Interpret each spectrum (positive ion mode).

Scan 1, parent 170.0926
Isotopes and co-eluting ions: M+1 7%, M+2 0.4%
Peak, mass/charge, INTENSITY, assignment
1, 109.076, 1000, C6H9N2+ (loss of CH3NO2)
2, 170.091, 370, precursor
3, 124.087, 305, C6H10N3+ (loss of CH2O2)
4, 126.101, 244, C6H12N3+ (loss of CO2)
5, 125.071, 182, C6H9N2O+ (loss of CH3NO)
6, 135.054, 118, C7H7N2O+ (loss of H2O + NH3)
7, 153.064, 91, 
8, 110.081, 72, 
9, 149.107, 67, 
10, 135.057, 63, 
Identity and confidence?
Ion C7H12N3O2+, likely [M+H]+ of C7H11N3O2; structure open. Likely class: Carboxylic acids and derivatives. Retention time: 38 s. CE 15.
Structure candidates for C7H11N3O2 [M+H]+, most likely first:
  0.24 1-Methyl-L-histidine, Cn1cnc(CC(N)C(=O)O)c1
  0.11 3-methylhistidine, Cn1cncc1CC(N)C(=O)O
  0.65 other

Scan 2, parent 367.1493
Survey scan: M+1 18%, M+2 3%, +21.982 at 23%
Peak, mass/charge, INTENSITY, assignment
1, 156.081, 1000, C11H10N+
2, 144.081, 871, C10H10N+
3, 170.060, 781, C11H8NO+ (loss of C6H15NO6)
4, 184.075, 720, C12H10NO+ (loss of C5H13NO6)
5, 168.081, 652, C12H10N+ (loss of C5H13NO7)
6, 230.080, 610, C13H12NO3+ (loss of C4H11NO4)
7, 129.070, 565, C10H9+
8, 182.060, 561, C12H8NO+ (loss of C5H15NO6)
9, 154.065, 506, 
10, 229.098, 402, C13H13N2O2+ (loss of C4H10O5)
What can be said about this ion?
Tentative: 1-beta-D-Glucopyranosyl-L-tryptophan (C17H22N2O7, [M+H]+), NC(Cc1cn(C2OC(CO)C(O)C(O)C2O)c2ccccc12)C(=O)O, or a close isomer. Retention time: 52 s. CE 15.

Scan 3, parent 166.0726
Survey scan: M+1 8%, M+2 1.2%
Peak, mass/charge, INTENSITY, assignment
1, 149.046, 1000, C6H5N4O+ (loss of NH3)
2, 166.072, 743, precursor
3, 124.051, 672, C5H6N3O+ (loss of CH2N2)
4, 135.030, 114, C5H3N4O+ (loss of CH5N)
5, 150.050, 98, 
6, 107.024, 87, C5H3N2O+ (loss of CH5N3)
7, 141.041, 70, 
8, 125.054, 42, 
9, 152.010, 36, 
10, 123.067, 34, 
What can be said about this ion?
Ion C6H8N5O+, likely [M+H]+ of C6H7N5O; structure open. Likely class: Imidazopyrimidines. Retention time: 60 s. CE 15.
Structure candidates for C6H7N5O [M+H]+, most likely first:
  0.28 1-Methylguanine, Cn1c(N)nc2nc[nH]c2c1=O
  0.06 7-MeG, Cn1cnc2nc(N)nc(O)c21
  0.05 2-amino-9-methanidyl-1,9-dihydropurin-9-ium-6-one, [CH2-][NH+]1C=Nc2c1nc(N)[nH]c2=O
  0.61 other

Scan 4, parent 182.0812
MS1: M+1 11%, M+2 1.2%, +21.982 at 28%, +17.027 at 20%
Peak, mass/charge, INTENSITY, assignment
1, 119.050, 1000, C8H7O+ (loss of CH5NO2)
2, 136.075, 837, C8H10NO+ (loss of CH2O2)
3, 147.043, 712, C9H7O2+ (loss of H2O + NH3)
4, 119.046, 597, 
5, 137.078, 457, 
6, 123.045, 434, C7H7O2+ (loss of C2H5NO)
7, 107.049, 388, C7H7O+ (loss of C2H5NO2)
8, 142.059, 353, 
9, 103.054, 344, C8H7+ (loss of CH5NO3)
10, 120.053, 307, 
What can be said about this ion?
Ion formula C9H12NO3+; adduct and structure open. Retention time: 65 s. CE 15.
Structure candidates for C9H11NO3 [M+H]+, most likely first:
  0.25 Tyrosine, NC(Cc1ccc(O)cc1)C(=O)O
  0.06 1,2,3,4-tetrahydroisoquinoline-4,5,8-triol, Oc1ccc(O)c2c1CNCC2O
  0.04 1,2,3,4-tetrahydroisoquinoline-4,7,8-triol, Oc1ccc2c(c1O)CNCC2O
  0.65 other

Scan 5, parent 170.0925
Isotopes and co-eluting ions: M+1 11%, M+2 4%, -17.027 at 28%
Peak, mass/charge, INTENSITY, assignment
1, 100.076, 1000, C5H10NO+ (loss of C2H2N2O)
2, 170.094, 199, precursor
3, 142.099, 178, 
4, 123.092, 79, 
5, 112.087, 44, C5H10N3+ (loss of C2H2O2)
6, 170.090, 43, 
7, 109.075, 42, C6H9N2+ (loss of CH3NO2)
8, 128.052, 41, 
9, 137.070, 40, 
10, 124.098, 37, 
Annotation?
Ion C7H12N3O2+, likely [M+H]+ of C7H11N3O2; structure open. Retention time: 74 s. CE 15.
Structure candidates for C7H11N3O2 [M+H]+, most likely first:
  0.46 COC1CC2C(=O)N=C(N)N2C1
  0.54 other

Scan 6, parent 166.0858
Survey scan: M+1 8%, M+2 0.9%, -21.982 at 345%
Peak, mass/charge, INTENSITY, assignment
1, 120.081, 1000, C8H10N+ phenylalanine immonium
2, 103.055, 434, C8H7+ (loss of CH5NO2)
3, 121.084, 113, 
4, 100.077, 42, C5H10NO+ (loss of C4H2O)
5, 102.047, 31, 
6, 104.058, 27, 
7, 119.074, 21, 
8, 109.075, 18, 
9, 120.045, 15, 
10, 122.059, 14, 
What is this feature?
C9H11NO2, seen as [M+H]+; assigned to Phenylalanine, NC(Cc1ccccc1)C(=O)O. Likely class: Carboxylic acids and derivatives. Retention time: 81 s. CE 15.
Structure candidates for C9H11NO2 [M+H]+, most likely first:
  0.92 Phenylalanine, NC(Cc1ccccc1)C(=O)O
  0.08 other

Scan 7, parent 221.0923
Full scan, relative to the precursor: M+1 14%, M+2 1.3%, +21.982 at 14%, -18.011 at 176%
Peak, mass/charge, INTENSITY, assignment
1, 130.066, 1000, C9H8N+ (loss of C2H5NO3)
2, 132.045, 448, C8H6NO+ (loss of C3H7NO2)
3, 158.060, 315, C10H8NO+ (loss of CH5NO2)
4, 157.076, 232, C10H9N2+ (loss of CH2O2 + H2O)
5, 175.088, 96, C10H11N2O+ (loss of CH2O2)
6, 131.069, 93, 
7, 104.049, 86, C7H6N+ (loss of C4H7NO3)
8, 103.054, 74, C8H7+ (loss of C3H6N2O3)
9, 159.065, 58, 
10, 133.048, 56, 
Identity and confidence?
Ion C11H13N2O3+, likely [M+H]+ of C11H12N2O3; structure open. Likely class: Indoles and derivatives. Retention time: 89 s. CE 15.
Structure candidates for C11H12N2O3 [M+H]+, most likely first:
  0.39 Oxindolylalanine, NC(CC1C(=O)Nc2ccccc21)C(=O)O
  0.05 2-amino-3-(3-hydroxyindol-3-yl)propanoic acid, NC(CC1(O)C=Nc2ccccc21)C(=O)O
  0.04 2-(3-amino-2-oxo-3,4-dihydro-1H-quinolin-4-yl)acetic acid, NC1C(=O)Nc2ccccc2C1CC(=O)O
  0.03 NC1CC2(O)C(O)c3ccccc3N2C1=O (in silico)
  0.49 other

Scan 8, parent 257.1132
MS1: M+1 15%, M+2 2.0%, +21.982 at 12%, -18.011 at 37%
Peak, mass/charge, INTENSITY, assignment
1, 240.086, 1000, C11H14NO5+ (loss of NH3)
2, 108.044, 767, C6H6NO+ (loss of C5H11NO4)
3, 257.114, 336, precursor
4, 149.023, 225, C8H5O3+ (loss of C3H12N2O2)
5, 125.071, 194, C6H9N2O+ (loss of C5H8O4)
6, 121.027, 153, C7H5O2+ (loss of C4H12N2O3)
7, 241.088, 75, 
8, 111.056, 66, C5H7N2O+ (loss of C6H10O4)
9, 241.094, 64, 
10, 100.022, 63, 
What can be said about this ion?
Tentative composition C11H17N2O5+. Retention time: 92 s. CE 15.
Structure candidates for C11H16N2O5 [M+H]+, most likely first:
  0.47 1-(beta-Ribofuranosyl)-1,4-dihydronicotinamide, NC(=O)C1=CN(C2OC(CO)C(O)C2O)C=CC1
  0.53 other

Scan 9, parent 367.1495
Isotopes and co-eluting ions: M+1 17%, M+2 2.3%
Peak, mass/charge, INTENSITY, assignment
1, 156.081, 1000, C11H10N+
2, 170.060, 708, C11H8NO+ (loss of C6H15NO6)
3, 144.081, 695, C10H10N+
4, 184.076, 670, C12H10NO+ (loss of C5H13NO6)
5, 230.081, 506, C13H12NO3+ (loss of C4H11NO4)
6, 168.081, 455, C12H10N+ (loss of C5H13NO7)
7, 182.060, 435, C12H8NO+ (loss of C5H15NO6)
8, 130.066, 369, C9H8N+
9, 129.070, 325, C10H9+
10, 202.087, 304, C12H12NO2+ (loss of C5H11NO5)
What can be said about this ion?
[M+H]+ of C17H22N2O7. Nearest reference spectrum 1-beta-D-Glucopyranosyl-L-tryptophan, NC(Cc1cn(C2OC(CO)C(O)C(O)C2O)c2ccccc12)C(=O)O; the fit is partial, so an isomer is as likely. (Nucleosides, nucleotides, and analogues > Nucleoside and nucleotide analogues). Retention time: 104 s. CE 15.

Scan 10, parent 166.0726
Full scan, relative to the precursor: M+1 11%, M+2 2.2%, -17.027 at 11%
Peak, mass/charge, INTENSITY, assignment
1, 149.046, 1000, C6H5N4O+ (loss of NH3)
2, 110.035, 997, C4H4N3O+ (loss of C2H4N2)
3, 135.030, 800, C5H3N4O+ (loss of CH5N)
4, 120.080, 521, 
5, 166.073, 499, precursor
6, 103.055, 355, 
7, 140.049, 175, 
8, 115.054, 156, 
9, 139.057, 104, 
10, 134.045, 87, C5H4N5+ (loss of CH4O)
Identity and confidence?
Ion C6H8N5O+, likely [M+H]+ of C6H7N5O; structure open. Likely class: Imidazopyrimidines. Retention time: 104 s. CE 15.
Structure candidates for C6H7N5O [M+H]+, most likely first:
  0.19 1-Methylguanine, Cn1c(N)nc2nc[nH]c2c1=O
  0.06 2-(methylamino)-1,7-dihydropurin-6-one, CNc1nc2nc[nH]c2c(=O)[nH]1
  0.05 Cn1c(=O)[nH]c2[nH]cnc2c1=N
  0.70 other

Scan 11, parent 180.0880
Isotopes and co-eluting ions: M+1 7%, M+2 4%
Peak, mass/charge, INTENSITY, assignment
1, 180.088, 1000, precursor
2, 163.062, 610, C7H7N4O+ (loss of NH3)
3, 110.034, 601, C4H4N3O+ (loss of C3H6N2)
4, 135.031, 525, C5H3N4O+ (loss of C2H7N)
5, 137.082, 418, C6H9N4+ (loss of HNCO)
6, 122.059, 414, 
7, 166.020, 290, 
8, 138.067, 232, C6H8N3O+ (loss of CH2N2)
9, 135.069, 208, 
10, 108.055, 170, C5H6N3+ (loss of C2H4N2O)
What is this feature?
Ion C7H10N5O+, likely [M+H]+ of C7H9N5O; structure open. Retention time: 112 s. CE 15.
Structure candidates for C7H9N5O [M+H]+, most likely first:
  0.34 CN(C)c1nc2nc[nH]c2c(=O)[nH]1
  0.66 other

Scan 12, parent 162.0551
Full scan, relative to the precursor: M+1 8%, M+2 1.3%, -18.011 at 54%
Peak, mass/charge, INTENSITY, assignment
1, 116.050, 1000, C8H6N+ (loss of CH2O2)
2, 162.055, 842, precursor
3, 144.045, 840, C9H6NO+ (loss of H2O)
4, 120.045, 109, C7H6NO+ (loss of C2H2O)
5, 145.046, 89, 
6, 120.081, 67, 
7, 117.049, 55, 
8, 110.059, 37, 
9, 123.078, 33, 
10, 101.022, 31, 
What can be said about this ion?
Ion formula C9H8NO2+; adduct and structure open. Possibly formed in the source. Retention time: 123 s. CE 15.

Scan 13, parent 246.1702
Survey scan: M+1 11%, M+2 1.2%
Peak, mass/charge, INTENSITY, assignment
1, 144.102, 1000, C7H14NO2+ (loss of C5H10O2)
2, 246.170, 718, precursor
3, 187.097, 451, C9H15O4+ (loss of C3H9N)
4, 118.066, 204, C8H8N+ (loss of C4H16O4)
5, 129.080, 156, 
6, 130.065, 154, C9H8N+ (loss of C3H16O4)
7, 117.070, 91, C9H9+ (loss of C3H15NO4)
8, 156.083, 91, 
9, 144.080, 86, C10H10N+ (loss of C2H14O4)
10, 145.106, 83, 
What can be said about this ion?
Ion formula C12H24NO4+; adduct and structure open. Likely class: Fatty Acyls. Retention time: 129 s. CE 15.

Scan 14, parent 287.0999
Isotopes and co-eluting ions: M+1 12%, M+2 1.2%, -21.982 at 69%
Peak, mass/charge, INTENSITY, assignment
1, 287.099, 1000, precursor
2, 270.072, 246, C13H13NNaO4+ (loss of NH3)
3, 242.079, 141, C12H13NNaO3+ (loss of CH3NO)
4, 151.047, 110, C5H8N2NaO2+ (loss of C8H8O2)
5, 123.052, 81, C4H8N2NaO+ (loss of C9H8O3)
6, 152.032, 46, C5H7NNaO3+ (loss of C8H9NO)
7, 271.077, 41, 
8, 241.097, 40, 
9, 124.036, 37, C4H7NNaO2+ (loss of C9H9NO2)
10, 152.051, 26, 
Which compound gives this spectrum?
C13H16N2O4, seen as [M+Na]+; assigned to Phenylacetylglutamine, NC(=O)CCC(NC(=O)Cc1ccccc1)C(=O)O. Likely class: Carboxylic acids and derivatives. Retention time: 138 s. CE 15.
Structure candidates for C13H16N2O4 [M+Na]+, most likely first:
  0.90 Phenylacetylglutamine, NC(=O)CCC(NC(=O)Cc1ccccc1)C(=O)O
  0.10 other

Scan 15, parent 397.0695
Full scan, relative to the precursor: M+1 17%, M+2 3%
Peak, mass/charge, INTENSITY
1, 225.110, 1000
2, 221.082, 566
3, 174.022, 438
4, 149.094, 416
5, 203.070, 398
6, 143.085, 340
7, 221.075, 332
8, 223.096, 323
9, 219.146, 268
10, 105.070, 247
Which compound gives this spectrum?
Unknown. Retention time: 144 s. CE 15.

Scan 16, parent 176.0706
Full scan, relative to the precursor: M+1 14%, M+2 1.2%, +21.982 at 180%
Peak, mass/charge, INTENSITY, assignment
1, 130.065, 1000, C9H8N+ (loss of CH2O2)
2, 103.055, 193, C8H7+ (loss of C2H3NO2)
3, 105.071, 54, C8H9+ (loss of C2HNO2)
4, 131.070, 36, 
5, 131.065, 24, 
6, 145.098, 23, 
7, 131.076, 23, 
8, 133.099, 22, 
9, 147.079, 21, 
10, 115.053, 19, 
Annotation?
Ion C10H10NO2+, likely [M+H]+ of C10H9NO2; structure open. Likely class: Indoles and derivatives. Retention time: 165 s. CE 15.
Structure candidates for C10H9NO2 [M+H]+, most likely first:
  0.46 Indole-3-acetic acid, O=C(O)Cc1c[nH]c2ccccc12
  0.54 other

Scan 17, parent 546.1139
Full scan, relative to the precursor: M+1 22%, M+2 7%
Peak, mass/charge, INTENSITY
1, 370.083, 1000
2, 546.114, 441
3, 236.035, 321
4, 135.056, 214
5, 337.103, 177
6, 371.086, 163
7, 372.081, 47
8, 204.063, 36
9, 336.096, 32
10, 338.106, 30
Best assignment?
Ion C22H23F3N3O8S+, likely [M+H]+ of C22H22F3N3O8S; structure open. Retention time: 170 s. CE 15.
Structure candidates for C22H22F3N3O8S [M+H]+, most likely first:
  0.45 Cc1c(OCC(F)(F)F)ccnc1CSc1nc2ccc(OC3OC(C(=O)O)C(O)C(O)C3O)cc2[nH]1
  0.04 Cc1c(OCC(F)(F)F)ccnc1CSc1nc2c(OC3OC(C(=O)O)C(O)C(O)C3O)cccc2[nH]1 (in silico)
  0.03 Cc1c(OCC(F)(F)F)ccnc1CSc1nc2c(O)cccc2n1C1OC(C(=O)O)C(O)C(O)C1O (in silico)
  0.48 other

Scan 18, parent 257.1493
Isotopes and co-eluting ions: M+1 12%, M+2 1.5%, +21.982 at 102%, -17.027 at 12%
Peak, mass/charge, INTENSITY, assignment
1, 130.050, 1000, C5H8NO3+ (loss of C7H13NO)
2, 129.066, 102, C5H9N2O2+ (loss of C7H12O2)
3, 111.081, 100, C7H11O+ (loss of C5H10N2O3)
4, 131.053, 82, 
5, 147.076, 71, C5H11N2O3+ (loss of C7H10O)
6, 128.107, 64, C7H14NO+ (loss of C5H7NO3)
7, 166.123, 36, 
8, 257.147, 35, precursor
9, 101.069, 22, 
10, 194.115, 16, 
Best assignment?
Ion C12H21N2O4+, likely [M+H]+ of C12H20N2O4; structure open. Likely class: Carboxylic acids and derivatives. Retention time: 176 s. CE 15.
Structure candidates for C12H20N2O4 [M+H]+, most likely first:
  0.08 C=CCCCCC(=O)NC(CCC(N)=O)C(=O)O (in silico)
  0.03 N(2)-[(2E)-3-methylhex-2-enoyl]-glutamine, CCCC(C)=CC(=O)NC(CCC(N)=O)C(=O)O
  0.89 other

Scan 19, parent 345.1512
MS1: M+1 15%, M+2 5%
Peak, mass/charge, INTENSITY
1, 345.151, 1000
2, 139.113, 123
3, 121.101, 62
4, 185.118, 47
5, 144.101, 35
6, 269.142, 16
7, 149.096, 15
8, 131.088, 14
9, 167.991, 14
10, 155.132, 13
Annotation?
No confident match or formula. Retention time: 199 s. CE 15.

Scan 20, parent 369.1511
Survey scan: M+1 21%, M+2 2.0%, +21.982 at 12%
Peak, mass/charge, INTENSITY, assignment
1, 369.152, 1000, precursor
2, 193.120, 690, C10H18NaO2+ (loss of C6H8O6)
3, 199.021, 84, C6H8NaO6+ (loss of C10H18O2)
4, 194.123, 82, 
5, 217.032, 28, C6H10NaO7+ (loss of C10H16O)
6, 181.010, 25, 
7, 163.001, 21, 
8, 351.140, 10, 
9, 235.131, 10, 
10, 195.126, 10, 
Best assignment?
Ion C16H26NaO8+, likely [M+Na]+ of C16H26O8; structure open. Retention time: 255 s. CE 15.

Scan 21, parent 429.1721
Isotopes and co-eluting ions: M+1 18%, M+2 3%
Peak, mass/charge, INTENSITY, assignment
1, 253.141, 1000, C12H22NaO4+ (loss of C6H8O6)
2, 254.145, 151, 
3, 429.172, 117, precursor
4, 255.150, 20, 
What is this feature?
Ion formula C18H30NaO10+; adduct and structure open. Retention time: 261 s. CE 15.

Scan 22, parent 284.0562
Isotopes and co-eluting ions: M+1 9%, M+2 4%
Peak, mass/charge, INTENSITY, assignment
1, 136.076, 1000, 
2, 205.072, 344, 
3, 107.073, 230, 
4, 108.081, 145, C7H10N+ (loss of C3H3F3O3S)
5, 137.080, 95, 
6, 284.056, 83, precursor
7, 106.065, 76, 
8, 190.047, 59, C8H7F3NO+ (loss of C2H6O2S)
9, 220.059, 52, 
10, 122.060, 47, 
Best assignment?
Ion C10H13F3NO3S+, likely [M+H]+ of C10H12F3NO3S; structure open. Likely class: Pyridines and derivatives. Retention time: 276 s. CE 15.
Structure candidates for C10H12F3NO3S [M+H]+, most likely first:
  0.44 Cc1c(OCC(F)(F)F)ccnc1CS(C)(=O)=O
  0.08 Cc1c(OCC(F)(F)F)ccnc1CS(=O)CO
  0.48 other

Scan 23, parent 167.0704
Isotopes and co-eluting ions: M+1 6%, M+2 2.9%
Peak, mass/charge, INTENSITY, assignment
1, 121.066, 1000, C8H9O+ (loss of CH2O2)
2, 128.063, 143, 
3, 132.997, 58, 
4, 108.057, 43, 
5, 126.949, 43, 
6, 132.903, 40, 
7, 107.052, 36, 
8, 122.072, 31, 
9, 155.072, 29, 
10, 153.064, 25, 
Annotation?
Ion C9H11O3+, likely [M+H]+ of C9H10O3; structure open. Retention time: 290 s. CE 15.
Structure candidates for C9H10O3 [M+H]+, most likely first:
  0.21 3-Methoxyphenylacetic acid, COc1cccc(CC(=O)O)c1
  0.79 other

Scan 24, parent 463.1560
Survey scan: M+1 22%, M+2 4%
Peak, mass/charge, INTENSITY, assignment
1, 463.156, 1000, precursor
2, 287.124, 986, C15H20NaO4+ (loss of C6H8O6)
3, 288.128, 180, 
4, 236.034, 62, 
5, 136.076, 48, 
6, 205.070, 33, 
7, 289.132, 23, 
8, 199.021, 20, 
9, 181.008, 18, 
10, 386.075, 17, 
What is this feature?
Ion C21H28NaO10+, likely [M+Na]+ of C21H28O10; structure open. Retention time: 318 s. CE 15.
Structure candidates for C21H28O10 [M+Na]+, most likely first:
  0.44 gamma-CEHC glucuronide, Cc1c(OC2OC(C(=O)O)C(O)C(O)C2O)cc2c(c1C)OC(C)(CCC(=O)O)CC2
  0.56 other

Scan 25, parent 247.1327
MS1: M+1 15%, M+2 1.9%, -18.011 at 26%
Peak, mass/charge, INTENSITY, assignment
1, 151.075, 1000, C9H11O2+ (loss of C6H8O)
2, 203.107, 790, C13H15O2+ (loss of C2H4O)
3, 189.090, 331, C12H13O2+ (loss of C3H6O)
4, 205.123, 290, C13H17O2+ (loss of C2H2O)
5, 229.123, 272, C15H17O2+ (loss of H2O)
6, 188.083, 238, 
7, 191.106, 220, C12H15O2+ (loss of C3H4O)
8, 105.071, 214, C8H9+ (loss of C7H10O3)
9, 175.074, 209, C11H11O2+ (loss of C4H8O)
10, 135.079, 206, C9H11O+ (loss of C6H8O2)
Which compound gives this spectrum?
Ion formula C15H19O3+; adduct and structure open. Retention time: 321 s. CE 15.

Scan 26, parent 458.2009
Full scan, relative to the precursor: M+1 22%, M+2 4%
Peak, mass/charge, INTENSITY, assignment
1, 151.076, 1000, C9H11O2+
2, 247.133, 184, C15H19O3+
3, 303.090, 162, 
4, 152.079, 128, 
5, 123.080, 92, C8H11O+
6, 229.121, 87, C15H17O2+
7, 175.076, 42, C11H11O2+
8, 203.107, 34, 
9, 165.023, 28, 
10, 304.093, 27, 
Identity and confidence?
Ion C21H32NO10+, likely [M+NH4]+ of C21H28O10; structure open. Likely class: Organooxygen compounds. Retention time: 322 s. CE 15.
Structure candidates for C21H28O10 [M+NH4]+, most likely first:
  0.45 gamma-CEHC glucuronide, Cc1c(OC2OC(C(=O)O)C(O)C(O)C2O)cc2c(c1C)OC(C)(CCC(=O)O)CC2
  0.55 other

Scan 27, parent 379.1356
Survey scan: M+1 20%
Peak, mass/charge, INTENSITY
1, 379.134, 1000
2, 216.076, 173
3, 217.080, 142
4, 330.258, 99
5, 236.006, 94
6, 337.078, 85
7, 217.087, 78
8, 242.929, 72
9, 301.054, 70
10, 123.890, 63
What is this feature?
Unknown. Retention time: 327 s. CE 15.

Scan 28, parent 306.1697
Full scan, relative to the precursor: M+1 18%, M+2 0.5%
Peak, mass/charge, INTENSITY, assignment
1, 145.065, 1000, C10H9O+ (loss of C7H15NO3)
2, 180.103, 525, C10H14NO2+ (loss of C7H10O2)
3, 115.054, 478, C9H7+ (loss of C8H17NO4)
4, 209.871, 442, 
5, 163.075, 247, C10H11O2+ (loss of C7H13NO2)
6, 250.902, 155, 
7, 181.106, 137, 
8, 119.086, 115, C9H11+ (loss of C8H13NO4)
9, 306.171, 111, precursor
10, 144.102, 98, C7H14NO2+ (loss of C10H10O2)
What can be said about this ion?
Ion formula C17H24NO4+; adduct and structure open. Retention time: 333 s. CE 15.

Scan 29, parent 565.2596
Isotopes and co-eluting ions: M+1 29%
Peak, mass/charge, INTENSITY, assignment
1, 389.229, 1000, C21H34NaO5+ (loss of C6H8O6)
2, 565.259, 217, precursor
3, 390.233, 193, 
4, 391.236, 55, 
5, 391.208, 20, 
6, 480.067, 19, 
7, 431.240, 16, 
8, 391.166, 15, 
9, 511.611, 15, 
10, 486.804, 15, 
Identity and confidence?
Ion C27H42NaO11+, likely [M+Na]+ of C27H42O11; structure open. Likely class: Steroids and steroid derivatives. Retention time: 346 s. CE 15.
Structure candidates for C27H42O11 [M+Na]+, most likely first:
  0.21 Cortolone-3-glucuronide, CC12CC(OC3OC(C(=O)O)C(O)C(O)C3O)CCC1CCC1C2C(=O)CC2(C)C1CCC2(O)C(O)CO
  0.11 CC12CCC(O)CC1CCC1C2C(O)CC2(C)C1CCC2(O)C(=O)COC1OC(C(=O)O)C(O)C(O)C1O
  0.08 CC12CCC(OC3OC(C(=O)O)C(O)C(O)C3O)CC1CCC1C2C(O)CC2(C)C1CCC2(O)C(=O)CO
  0.05 CC12CC(=O)C(OC3OC(C(=O)O)C(O)C(O)C3O)CC1CCC1C2C(O)CC2(C)C1CCC2(O)CCO
  0.55 other

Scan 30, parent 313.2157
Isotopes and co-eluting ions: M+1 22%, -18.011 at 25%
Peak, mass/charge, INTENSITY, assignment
1, 313.218, 1000, precursor
2, 105.070, 606, C8H9+
3, 169.101, 601, C13H13+ (loss of C8H16O2)
4, 129.070, 595, C10H9+ (loss of C11H20O2)
5, 227.118, 593, 
6, 295.203, 489, 
7, 131.086, 461, C10H11+ (loss of C11H18O2)
8, 313.212, 429, 
9, 141.069, 400, C11H9+ (loss of C10H20O2)
10, 159.117, 386, C12H15+ (loss of C9H14O2)
What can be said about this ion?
Ion formula C21H29O2+; adduct and structure open. Retention time: 353 s. CE 15.
Structure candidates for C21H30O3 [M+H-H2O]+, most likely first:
  0.14 CC(=O)C1=CC=C2C3CCC4CC(O)CCC4(C)C3CC(O)C12C
  0.86 other

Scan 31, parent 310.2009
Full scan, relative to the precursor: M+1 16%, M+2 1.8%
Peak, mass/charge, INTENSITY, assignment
1, 167.107, 1000, C10H15O2+ (loss of C7H13NO2)
2, 310.200, 698, precursor
3, 121.102, 628, C9H13+ (loss of C8H15NO4)
4, 149.097, 469, C10H13O+ (loss of C7H15NO3)
5, 251.127, 305, C14H19O4+ (loss of C3H9N)
6, 144.102, 226, C7H14NO2+ (loss of C10H14O2)
7, 105.070, 180, C8H9+
8, 111.044, 161, C6H7O2+ (loss of C11H21NO2)
9, 125.060, 110, C7H9O2+ (loss of C10H19NO2)
10, 131.085, 86, C10H11+ (loss of C7H17NO4)
Identity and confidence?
Ion formula C17H28NO4+; adduct and structure open. Retention time: 358 s. CE 15.

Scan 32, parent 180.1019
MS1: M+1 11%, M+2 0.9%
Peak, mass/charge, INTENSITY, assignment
1, 120.081, 1000, C8H10N+ (loss of C2H4O2)
2, 121.089, 547, 
3, 180.102, 271, precursor
4, 106.065, 185, C7H8N+ (loss of C3H6O2)
5, 134.096, 161, C9H12N+ (loss of CH2O2)
6, 107.071, 90, 
7, 138.092, 72, C8H12NO+ (loss of C2H2O)
8, 110.097, 71, C7H12N+ (loss of C3H2O2)
9, 162.092, 66, C10H12NO+ (loss of H2O)
10, 122.092, 59, 
What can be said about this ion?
Ion formula C10H14NO2+; adduct and structure open. Likely class: Pyridines and derivatives. Retention time: 359 s. CE 15.

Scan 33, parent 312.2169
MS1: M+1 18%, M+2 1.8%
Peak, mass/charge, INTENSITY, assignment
1, 312.216, 1000, precursor
2, 123.117, 908, C9H15+ (loss of C8H15NO4)
3, 253.143, 233, C14H21O4+ (loss of C3H9N)
4, 144.102, 168, C7H14NO2+ (loss of C10H16O2)
5, 151.112, 96, C10H15O+ (loss of C7H15NO3)
6, 124.120, 75, 
7, 133.101, 51, C10H13+ (loss of C7H17NO4)
8, 254.145, 36, 
9, 105.070, 32, 
10, 169.122, 22, 
What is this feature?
Ion formula C17H30NO4+; adduct and structure open. Retention time: 362 s. CE 15.
Structure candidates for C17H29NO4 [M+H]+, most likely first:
  0.23 CC(C)=CCCC(C)=CC(=O)OC(CC(=O)[O-])C[N+](C)(C)C
  0.77 other

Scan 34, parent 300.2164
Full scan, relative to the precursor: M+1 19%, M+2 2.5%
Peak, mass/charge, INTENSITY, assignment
1, 300.216, 1000, precursor
2, 144.102, 645, C7H14NO2+ (loss of C9H16O2)
3, 139.111, 580, C9H15O+ (loss of C7H15NO3)
4, 241.143, 415, C13H21O4+ (loss of C3H9N)
5, 121.101, 237, C9H13+ (loss of C7H17NO4)
6, 111.117, 138, C8H15+ (loss of C8H15NO4)
7, 129.081, 110, 
8, 171.066, 81, C8H11O4+ (loss of C8H19N)
9, 242.147, 78, 
10, 157.123, 66, C9H17O2+ (loss of C7H13NO2)
Identity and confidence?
Ion formula C16H30NO4+; adduct and structure open. Likely class: Fatty Acyls. Retention time: 367 s. CE 15.

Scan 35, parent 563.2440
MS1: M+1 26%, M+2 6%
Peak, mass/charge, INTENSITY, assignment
1, 387.214, 1000, C21H32NaO5+ (loss of C6H8O6)
2, 563.241, 259, precursor
3, 388.216, 251, 
4, 563.252, 183, precursor
5, 389.223, 63, 
6, 199.022, 45, 
7, 389.213, 33, 
8, 353.249, 32, 
9, 389.186, 24, 
10, 390.229, 22, 
Identity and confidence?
Ion C27H40NaO11+, likely [M+Na]+ of C27H40O11; structure open. Retention time: 380 s. CE 15.
Structure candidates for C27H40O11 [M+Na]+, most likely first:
  0.16 Tetrahydroaldosterone-3-glucuronide, CC12CCC(OC3OC(C(=O)O)C(O)C(O)C3O)CC1CCC1C2C2CC3(C(O)O2)C(C(=O)CO)CCC13
  0.12 CC12CCC(O)CC1CCC1C2C(=O)CC2(C)C1CCC2(O)C(=O)COC1OC(C(=O)O)C(O)C(O)C1O
  0.72 other

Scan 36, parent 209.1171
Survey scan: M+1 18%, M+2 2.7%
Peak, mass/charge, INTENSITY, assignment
1, 135.044, 1000, C8H7O2+ (loss of C4H10O)
2, 139.039, 555, C7H7O3+ (loss of C5H10)
3, 153.054, 553, C8H9O3+ (loss of C4H8)
4, 209.116, 317, precursor
5, 121.028, 134, C7H5O2+ (loss of C5H12O)
6, 136.048, 59, 
7, 111.044, 44, C6H7O2+ (loss of C6H10O)
8, 140.044, 30, 
9, 167.072, 26, 
10, 107.048, 23, 
Annotation?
Ion formula C12H17O3+; adduct and structure open. Retention time: 419 s. CE 15.

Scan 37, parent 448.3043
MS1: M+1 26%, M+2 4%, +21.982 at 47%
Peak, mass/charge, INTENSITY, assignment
1, 309.257, 1000, C23H33+ (loss of C3H9NO5)
2, 145.101, 542, C11H13+
3, 355.262, 442, C24H35O2+ (loss of C2H7NO3)
4, 337.252, 248, C24H33O+ (loss of C2H9NO4)
5, 310.260, 228, 
6, 199.148, 189, C15H19+
7, 213.163, 141, C16H21+
8, 159.117, 124, C12H15+
9, 201.164, 120, C15H21+
10, 319.242, 118, C24H31+ (loss of C2H11NO5)
Identity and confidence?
Ion formula C26H42NO5+; adduct and structure open. Likely class: Steroids and steroid derivatives. Retention time: 434 s. CE 15.

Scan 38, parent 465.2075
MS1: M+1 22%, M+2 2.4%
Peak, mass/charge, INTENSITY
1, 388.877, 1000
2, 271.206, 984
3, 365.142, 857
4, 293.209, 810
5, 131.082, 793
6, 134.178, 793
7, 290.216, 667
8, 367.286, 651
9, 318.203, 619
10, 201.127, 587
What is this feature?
No confident match or formula. Retention time: 446 s. CE 15.

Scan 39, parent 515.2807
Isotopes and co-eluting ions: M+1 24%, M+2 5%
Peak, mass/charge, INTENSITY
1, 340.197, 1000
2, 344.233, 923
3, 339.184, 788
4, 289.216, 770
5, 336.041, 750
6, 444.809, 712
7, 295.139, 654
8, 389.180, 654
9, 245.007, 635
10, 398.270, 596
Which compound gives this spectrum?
No confident match or formula. Retention time: 452 s. CE 15.

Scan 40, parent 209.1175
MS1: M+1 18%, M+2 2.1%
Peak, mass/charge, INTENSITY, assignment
1, 135.045, 1000, C8H7O2+ (loss of C4H10O)
2, 153.055, 646, C8H9O3+ (loss of C4H8)
3, 139.038, 486, C7H7O3+ (loss of C5H10)
4, 121.030, 269, C7H5O2+ (loss of C5H12O)
5, 209.118, 221, precursor
6, 136.047, 159, 
7, 154.058, 81, 
8, 111.045, 59, C6H7O2+ (loss of C6H10O)
9, 130.080, 40, 
10, 108.058, 36, 
What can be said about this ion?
Ion formula C12H17O3+; adduct and structure open. Retention time: 458 s. CE 15.

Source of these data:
Acquired on: Waters SYNAPT G2-S
